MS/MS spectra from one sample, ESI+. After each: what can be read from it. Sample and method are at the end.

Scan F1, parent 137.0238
41.038 : 74; 43.017 : 24; 53.002 : 64 C3HO+ loss of C4H4O2
53.038 : 999 C4H5+ loss of C3O3; 55.018 : 117 C3H3O+ loss of C4H2O2; 68.995 : 12
79.054 : 48; 81.032 : 155 C5H5O+ loss of C2O2
Assignment: Composition C7H5O3+; not identified further. Retention 296 s.

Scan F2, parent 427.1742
117.070 : 84; 162.028 : 152 C7H7NaO3+•; 202.060 : 21
239.070 : 155 C15H11O3+; 275.066 : 50; 277.093 : 24
282.086 : 216 C15H15NaO4+•; 299.089 : 999; 299.296 : 37
427.178 : 205
Assignment: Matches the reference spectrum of Asteltoxin C. Formula C22H28O7, ion [M+Na]+, structure COc1cc(=O)oc(C=CC=CC=CC2OC3OC(C)C(C)(O)C3(C)C2O)c1C. Isomers are not excluded. Class: Organoheterocyclic compounds / Furofurans. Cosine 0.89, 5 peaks. Retention 301 s.

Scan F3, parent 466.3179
76.038 : 34; 85.064 : 13; 107.084 : 17
157.102 : 13; 158.081 : 26; 209.132 : 22
217.158 : 16; 239.179 : 18; 241.193 : 19
319.242 : 43 C24H31+; 337.253 : 156 C24H33O+; 373.273 : 21
412.284 : 999 C26H38NO3+ loss of 3 H2O; 413.286 : 45; 430.295 : 880 C26H40NO4+ loss of 2 H2O
431.299 : 15; 448.307 : 291 C26H42NO5+ loss of H2O; 466.315 : 184 C26H44NO6+ (precursor)
Assignment: C26H43NO6, seen as [M+H]+. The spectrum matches glycocholic acid, CC(CCC(=O)NCC(=O)O)C1CCC2C3C(O)CC4CC(O)CCC4(C)C3CC(O)C12C (MSI level 2). Compound class: Lipids and lipid-like molecules / Steroids and steroid derivatives. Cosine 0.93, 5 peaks. Retention 304 s.

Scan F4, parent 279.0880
71.012 : 35; 93.069 : 101 C7H9+; 95.085 : 107 C7H11+
121.064 : 999 C8H9O+; 139.001 : 32; 144.079 : 31
147.080 : 27; 166.997 : 200; 185.008 : 30
189.052 : 31; 191.070 : 37; 199.078 : 38
201.055 : 96 C12H9O3+ loss of C2H6O3; 215.070 : 95 C13H11O3+ loss of CH2O2 + H2O; 219.063 : 42
243.064 : 172 C14H11O4+ loss of 2 H2O; 261.076 : 131 C14H13O5+ loss of H2O; 279.089 : 58
Assignment: C14H15O6+; most likely C14H14O6 as [M+H]+. No structure assigned. Retention 298 s.
Structure candidates for C14H14O6 [M+H]+, most likely first: CC=CC=CC=CC(O)=C1C(=O)OC(CC(=O)O)C1=O (in silico) 12%; other 88%

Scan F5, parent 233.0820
43.017 : 686 C2H3O+; 53.001 : 250 C3HO+; 55.054 : 111 C4H7+
67.054 : 109 C5H7+; 79.054 : 274 C6H7+; 91.053 : 92 C7H7+
95.084 : 720; 107.012 : 74; 115.054 : 58 C9H7+
116.062 : 76; 117.070 : 58 C9H9+; 120.992 : 131
121.065 : 63 C8H9O+; 131.085 : 61 C10H11+; 135.079 : 86 C9H11O+ loss of C4H2O3
139.003 : 999; 145.065 : 56 C10H9O+ loss of C3H4O3; 169.066 : 58
Assignment: Best ion formula, uncertain: C13H13O4+. Retention 303 s.

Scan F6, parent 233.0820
43.017 : 278 C2H3O+; 67.017 : 76 C4H3O+; 67.053 : 67 C5H7+
79.054 : 116 C6H7+; 95.084 : 868; 117.069 : 55 C9H9+
125.023 : 56 C6H5O3+; 135.080 : 152 C9H11O+ loss of C4H2O3; 139.003 : 999
145.064 : 253 C10H9O+ loss of C3H4O3; 151.037 : 53 C8H7O3+ loss of C5H6O; 159.081 : 53 C11H11O+ loss of C2H2O3
169.062 : 98; 187.075 : 163 C12H11O2+ loss of CH2O2; 191.070 : 95 C11H11O3+ loss of C2H2O
205.087 : 482; 215.070 : 454 C13H11O3+ loss of H2O; 233.080 : 179 C13H13O4+ (precursor)
Assignment: Composition C13H13O4+; not identified further. Retention 308 s.

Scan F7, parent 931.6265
133.099 : 25; 135.117 : 45 C10H15+; 158.080 : 18
163.112 : 34; 235.146 : 20; 309.260 : 40
319.242 : 59 C24H31+; 337.253 : 155 C24H33O+; 412.227 : 25
412.285 : 999 C26H38NO3+; 413.288 : 35; 430.294 : 451 C26H40NO4+
431.296 : 31; 448.304 : 103 C26H42NO5+; 466.316 : 30
490.126 : 33; 539.205 : 27; 895.774 : 30
Assignment: Composition C52H87N2O12+; not identified further. Class: Steroids and steroid derivatives. Retention 307 s.
Structure candidates for C26H43NO6 [2M+H]+, most likely first: glycocholic acid, CC(CCC(=O)NCC(=O)O)C1CCC2C3C(O)CC4CC(O)CCC4(C)C3CC(O)C12C 30%; other 70%

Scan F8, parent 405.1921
95.048 : 84 C6H7O+; 125.023 : 186 C6H5O3+; 139.039 : 511 C7H7O3+
179.070 : 76 C10H11O3+; 191.068 : 171 C11H11O3+; 193.084 : 112
193.204 : 87; 207.059 : 88; 215.107 : 117
217.086 : 273 C13H13O3+; 227.068 : 94 C14H11O3+; 231.101 : 630 C14H15O3+
232.106 : 117; 241.085 : 81 C15H13O3+; 259.097 : 730 C15H15O4+
299.128 : 248 C18H19O4+; 317.140 : 246; 405.191 : 999 C22H29O7+ (precursor)
Assignment: C22H29O7+; most likely C22H28O7 as [M+H]+. No structure assigned. Class: Furofurans. Retention 306 s.
Structure candidates for C22H28O7 [M+H]+, most likely first: Asteltoxin C, COc1cc(=O)oc(C=CC=CC=CC2OC3OC(C)C(C)(O)C3(C)C2O)c1C 12%; other 88%

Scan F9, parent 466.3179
76.038 : 31; 158.080 : 56 C7H12NO3+ (piece *C(C)CCC(=O)NCC(=O)O); 183.116 : 21
198.111 : 24; 199.148 : 23; 209.132 : 60 C16H17+
213.164 : 17 C16H21+; 214.166 : 18; 227.142 : 93 C16H19O+
227.180 : 22; 250.141 : 17; 309.256 : 17
319.243 : 176 C24H31+; 337.253 : 352 C24H33O+; 338.258 : 32
355.266 : 19; 412.285 : 999 C26H38NO3+ loss of 3 H2O; 430.295 : 111 C26H40NO4+ loss of 2 H2O
Assignment: glycocholic acid, C26H43NO6, [M+H]+, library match (level 2). SMILES C1CC(C(C)CCC(=O)NCC(=O)O)C2(C)C(O)CC3C(C(O)CC4CC(O)CCC43C)C12 Isomers are not excluded. Belongs to Steroids and steroid derivatives. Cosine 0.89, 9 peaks. Retention 304 s.

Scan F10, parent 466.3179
76.039 : 999 C2H6NO2+; 95.084 : 343 C7H11+; 105.069 : 253 C8H9+
107.085 : 368 C8H11+; 119.086 : 190 C9H11+; 133.100 : 191 C10H13+
145.100 : 247 C11H13+; 157.100 : 185 C12H13+; 158.081 : 323 C7H12NO3+ (piece *C(C)CCC(=O)NCC(=O)O)
161.132 : 205; 171.117 : 309; 199.148 : 230 C15H19+
209.132 : 388 C16H17+; 211.148 : 201 C16H19+; 213.164 : 251 C16H21+
227.143 : 249 C16H19O+; 319.242 : 239 C24H31+; 337.253 : 324 C24H33O+
Assignment: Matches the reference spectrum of glycocholic acid. Formula C26H43NO6, ion [M+H]+, structure CC(CCC(=O)NCC(=O)O)C1CCC2C3C(O)CC4CC(O)CCC4(C)C3CC(O)C12C. Class: Lipids and lipid-like molecules / Steroids and steroid derivatives. Retention 304 s.

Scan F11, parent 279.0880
71.012 : 36; 93.069 : 36; 95.085 : 49 C7H11+
121.064 : 999 C8H9O+; 139.002 : 42; 147.080 : 35
166.997 : 360; 171.080 : 32; 173.059 : 44 C11H9O2+
181.064 : 33; 185.010 : 52; 201.055 : 135 C12H9O3+ loss of C2H6O3
215.070 : 35; 219.067 : 44; 225.055 : 45 C14H9O3+ loss of 3 H2O
243.064 : 150 C14H11O4+ loss of 2 H2O; 261.075 : 131 C14H13O5+ loss of H2O; 279.087 : 52 C14H15O6+ (precursor)
Assignment: C14H15O6+; most likely C14H14O6 as [M+H]+. No structure assigned. Retention 296 s.
Structure candidates for C14H14O6 [M+H]+, most likely first: CC=CC=CC=CC(O)=C1C(=O)OC(CC(=O)O)C1=O (in silico) 12%; other 88%

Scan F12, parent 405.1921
109.064 : 64 C7H9O+; 111.080 : 175 C7H11O+; 139.038 : 475 C7H7O3+
147.044 : 71 C9H7O2+; 167.070 : 76 C9H11O3+; 171.080 : 75 C12H11O+
175.075 : 66 C11H11O2+; 199.076 : 70 C13H11O2+; 203.106 : 103 C13H15O2+
213.089 : 71 C14H13O2+; 217.087 : 100 C13H13O3+; 231.101 : 617 C14H15O3+
259.096 : 940 C15H15O4+; 277.107 : 136 C15H17O5+; 289.143 : 78 C17H21O4+
299.127 : 149 C18H19O4+; 317.136 : 183 C18H21O5+ loss of C4H8O2; 405.190 : 999 C22H29O7+ (precursor)
Assignment: C22H29O7+; most likely C22H28O7 as [M+H]+. No structure assigned. Class: Furofurans. Retention 300 s.
Structure candidates for C22H28O7 [M+H]+, most likely first: Asteltoxin C, COc1cc(=O)oc(C=CC=CC=CC2OC3OC(C)C(C)(O)C3(C)C2O)c1C 12%; other 88%

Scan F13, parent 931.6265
201.162 : 55 C15H21+; 209.131 : 39; 337.251 : 38
340.224 : 19; 412.284 : 376 C26H38NO3+; 413.290 : 55
430.293 : 604 C26H40NO4+; 448.305 : 458 C26H42NO5+; 466.316 : 999 C26H44NO6+
466.748 : 24; 467.316 : 23; 504.264 : 20
635.270 : 55; 649.169 : 21; 658.709 : 30
903.878 : 29; 927.624 : 24; 931.623 : 159 C52H87N2O12+ (precursor)
Assignment: Composition C52H87N2O12+; not identified further. Class: Steroids and steroid derivatives. Retention 307 s.

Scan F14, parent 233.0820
43.017 : 871 C2H3O+; 52.923 : 106; 53.002 : 999 C3HO+
53.069 : 50; 55.934 : 57; 67.054 : 296 C5H7+
69.005 : 18; 79.019 : 59; 91.053 : 279 C7H7+
91.089 : 17; 103.056 : 101; 107.012 : 110
115.053 : 402 C9H7+; 116.062 : 238 C9H8+•; 125.021 : 36
Assignment: Composition C13H13O4+; not identified further. Retention 299 s.

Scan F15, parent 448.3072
76.038 : 298 C2H6NO2+; 85.064 : 133 C5H9O+; 131.085 : 96 C10H11+
158.082 : 102; 161.133 : 148; 199.147 : 116 C15H19+
203.146 : 108; 209.133 : 257 C16H17+; 211.145 : 100
213.163 : 236 C16H21+; 223.147 : 159 C17H19+; 227.144 : 173 C16H19O+
227.178 : 135 C17H23+; 319.242 : 240 C24H31+; 337.253 : 999 C24H33O+
411.839 : 133; 412.285 : 743 C26H38NO3+ loss of 2 H2O; 430.292 : 133 C26H40NO4+ loss of H2O
Assignment: Composition C26H42NO5+; not identified further. Class: Steroids and steroid derivatives. Retention 306 s.

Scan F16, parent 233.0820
43.017 : 91 C2H3O+; 53.001 : 30; 79.019 : 31
79.053 : 78 C6H7+; 81.069 : 36; 95.085 : 862
121.063 : 49 C8H9O+; 125.022 : 93 C6H5O3+; 135.080 : 172 C9H11O+ loss of C4H2O3
139.002 : 999; 145.064 : 138 C10H9O+ loss of C3H4O3; 149.095 : 94 C10H13O+ loss of C3O3
179.033 : 49 C9H7O4+ loss of C4H6; 187.075 : 58 C12H11O2+ loss of CH2O2; 191.071 : 104
205.085 : 445 C12H13O3+ loss of CO; 215.070 : 239 C13H11O3+ loss of H2O; 233.081 : 79 C13H13O4+ (precursor)
Assignment: C13H13O4+; most likely C13H12O4 as [M+H]+. No structure assigned. Retention 302 s.

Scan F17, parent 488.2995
98.021 : 44 C2H5NNaO2+; 184.927 : 37; 236.114 : 12
294.107 : 33; 374.817 : 25; 390.268 : 12
395.254 : 30; 397.435 : 18; 406.269 : 13
413.267 : 619; 414.270 : 23; 434.253 : 79
452.274 : 67; 470.288 : 554 C26H41NNaO5+ loss of H2O; 470.377 : 17
470.761 : 33; 471.291 : 20; 488.298 : 999 C26H43NNaO6+ (precursor)
Assignment: [M+Na]+, C26H43NO6, CC(CCC(=O)NCC(=O)O)C1CCC2C3C(O)CC4CC(O)CCC4(C)C3CC(O)C12C, glycocholic acid [level 2]. Class: Lipids and lipid-like molecules / Steroids and steroid derivatives. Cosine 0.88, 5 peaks. Retention 307 s.

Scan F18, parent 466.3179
76.039 : 78 C2H6NO2+; 158.081 : 44 C7H12NO3+ (piece *C(C)CCC(=O)NCC(=O)O); 159.117 : 17 C12H15+
187.147 : 15; 199.148 : 21 C15H19+; 209.132 : 66 C16H17+
213.164 : 49 C16H21+; 223.148 : 16; 227.143 : 64 C16H19O+
227.179 : 39 C17H23+; 241.196 : 18 C18H25+; 309.257 : 17
319.242 : 179 C24H31+; 337.253 : 461 C24H33O+; 355.263 : 17
412.285 : 999 C26H38NO3+ loss of 3 H2O; 413.288 : 18; 430.295 : 100 C26H40NO4+ loss of 2 H2O
Assignment: Level 2: glycocholic acid | C26H43NO6 | [M+H]+ | C1CC(O)CC2CC(O)C3C(CC(O)C4(C)C(C(C)CCC(=O)NCC(=O)O)CCC34)C12C. Class: Lipids and lipid-like molecules / Steroids and steroid derivatives. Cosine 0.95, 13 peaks. Retention 306 s.

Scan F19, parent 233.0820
43.017 : 513 C2H3O+; 53.001 : 999 C3HO+; 53.038 : 38
54.004 : 40; 55.053 : 91 C4H7+; 67.053 : 264 C5H7+
68.997 : 99 C3HO2+; 77.038 : 120 C6H5+; 79.054 : 113 C6H7+
91.054 : 100 C7H7+; 93.069 : 49 C7H9+; 95.012 : 45 C5H3O2+
102.048 : 37; 115.054 : 103 C9H7+; 117.070 : 24
120.990 : 31; 127.054 : 27; 139.000 : 68
Assignment: Composition C13H13O4+; not identified further. Retention 302 s.

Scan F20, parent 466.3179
158.080 : 16; 227.142 : 13; 319.243 : 40 C24H31+
337.253 : 143 C24H33O+; 412.285 : 999 C26H38NO3+ loss of 3 H2O; 413.288 : 31
430.295 : 895 C26H40NO4+ loss of 2 H2O; 431.297 : 29; 448.306 : 356 C26H42NO5+ loss of H2O
449.310 : 12; 466.316 : 252 C26H44NO6+ (precursor)
Assignment: [M+H]+ of glycocholic acid (C26H43NO6); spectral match. OC1CC2CC(O)CCC2(C)C2CC(O)C3(C)C(C(C)CCC(=O)NCC(=O)O)CCC3C12 A positional isomer or stereoisomer could give the same spectrum. Compound class: Lipids and lipid-like molecules / Steroids and steroid derivatives. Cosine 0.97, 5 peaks. Retention 306 s.

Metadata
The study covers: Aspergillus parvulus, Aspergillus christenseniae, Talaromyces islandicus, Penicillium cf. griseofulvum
Instrument: 6545 Q-TOF LC/MS
Study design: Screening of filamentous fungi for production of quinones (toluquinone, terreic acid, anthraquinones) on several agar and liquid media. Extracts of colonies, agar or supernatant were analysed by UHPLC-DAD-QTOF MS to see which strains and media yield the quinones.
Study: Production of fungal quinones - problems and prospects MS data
